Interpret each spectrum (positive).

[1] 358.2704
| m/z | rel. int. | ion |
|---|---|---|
| 159.0766 | 999 | C6H11N2O3+ (loss of C12H25NO) |
| 113.0708 | 255 | C5H9N2O+ |
| 255.2518 | 221 |  |
| 95.0858 | 178 | C7H11+ |
| 70.0654 | 171 |  |
| 341.2437 | 165 | C18H33N2O4+ (loss of NH3) |
| 109.1012 | 132 | C8H13+ |
| 115.0869 | 117 | C5H11N2O+ |
| 183.1750 | 117 | C12H23O+ (loss of C6H13N3O3) |
| 102.0549 | 114 |  |
| 322.2733 | 103 |  |
| 57.0704 | 100 |  |
| 71.0859 | 92 |  |
| 81.0703 | 88 | C6H9+ |
Result: Formula C18H35N3O4, ion [M+H]+. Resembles Citrulline-C12:0 (C(=O)(CCCCCCCCCCC)NC(CCCNC(N)=O)C(=O)O) but not peak for peak; possibly an isomer. Chain isomers are possible. tR 4.5 min.

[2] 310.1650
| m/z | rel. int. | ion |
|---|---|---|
| 218.1178 | 999 | C13H16NO2+ (loss of C3H8O3) |
| 120.0445 | 838 | C7H6NO+ (loss of C9H18O4) |
| 200.1071 | 693 | C13H14NO+ (loss of C3H10O4) |
| 250.1442 | 628 | C14H20NO3+ (loss of C2H4O2) |
| 99.0804 | 543 | C6H11O+ |
| 232.1332 | 502 | C14H18NO2+ (loss of C2H6O3) |
| 81.0701 | 339 | C6H9+ |
| 182.0965 | 226 | C13H12N+ (loss of C3H12O5) |
| 310.1664 | 190 | C16H24NO5+ (precursor) |
| 278.1387 | 145 | C15H20NO4+ (loss of CH4O) |
| 152.0707 | 143 | C8H10NO2+ (loss of C8H14O3) |
| 132.0443 | 113 | C8H6NO+ (loss of C8H18O4) |
| 292.1982 | 112 |  |
| 105.0336 | 95 | C7H5O+ |
Result: The ion is C16H24NO5+. (p = 1.00). tR 4.6 min.

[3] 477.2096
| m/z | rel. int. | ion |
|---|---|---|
| 477.2095 | 999 | C23H34NaO9+ (precursor) |
| 257.0995 | 169 | C10H18NaO6+ |
| 361.1267 | 107 | C17H22NaO7+ (loss of C6H12O2) |
| 149.0599 | 96 | C9H9O2+ |
| 355.1743 | 84 | C18H27O7+ (loss of C5H7NaO2) |
| 105.0333 | 45 | C7H5O+ |
| 431.1805 | 40 |  |
| 125.0965 | 40 | C8H13O+ |
| 59.0495 | 40 | C3H7O+ |
| 261.1095 | 38 | C13H18NaO4+ |
| 205.1218 | 29 | C13H17O2+ |
| 123.0807 | 29 | C8H11O+ |
| 107.0853 | 28 | C8H11+ |
| 119.0858 | 27 | C9H11+ |
Result: Likely formula C23H34O9 ([M+Na]+, ion C23H34NaO9+). (p = 0.92). tR 4.6 min.

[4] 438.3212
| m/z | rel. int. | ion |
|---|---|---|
| 438.3223 | 999 | C25H44NO5+ (precursor) |
| 85.0286 | 586 | C4H5O2+ |
| 71.0859 | 522 | C5H11+ |
| 99.0806 | 430 | C6H11O+ |
| 60.0812 | 239 | C3H10N+ |
| 277.2166 | 99 | C18H29O2+ (loss of C7H15NO3) |
| 179.1428 | 94 | C12H19O+ |
| 95.0858 | 87 | C7H11+ |
| 93.0700 | 83 | C7H9+ |
| 135.1166 | 80 | C10H15+ |
| 89.0597 | 75 |  |
| 81.0700 | 74 | C6H9+ |
| 67.0546 | 72 | C5H7+ |
| 144.1019 | 65 | C7H14NO2+ |
Result: Lipid: CAR 18:3;O (C25H43NO5, [M+H]+). The places of the oxygens and of any double bond are not determined. tR 4.7 min.

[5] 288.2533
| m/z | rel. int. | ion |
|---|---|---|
| 106.0863 | 999 | C4H12NO2+ (loss of C12H22O) |
| 88.0758 | 594 | C4H10NO+ |
| 227.2007 | 236 | C14H27O2+ (loss of C2H7NO) |
| 288.2533 | 139 | C16H34NO3+ (precursor) |
| 70.0655 | 87 | C4H8N+ |
| 270.2430 | 33 | C16H32NO2+ (loss of H2O) |
Result: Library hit: Lauryl diethanolamide; C16H33NO3; [M+H]+; CCCCCCCCCCCC(=O)N(CCO)CCO. Branching and double-bond position are not determined by this spectrum. tR 4.7 min.

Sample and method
Organism: Homo sapiens
Mass spectrometer: Q Exactive
Material: skin swab
Method: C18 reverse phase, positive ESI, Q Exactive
Time: day 16
Treatment: bacteriophage therapy with antibiotics
Extract: ethanol-water (1:1)
Clinical group: Staphylococcus aureus device infection
Title: Bacteriophage
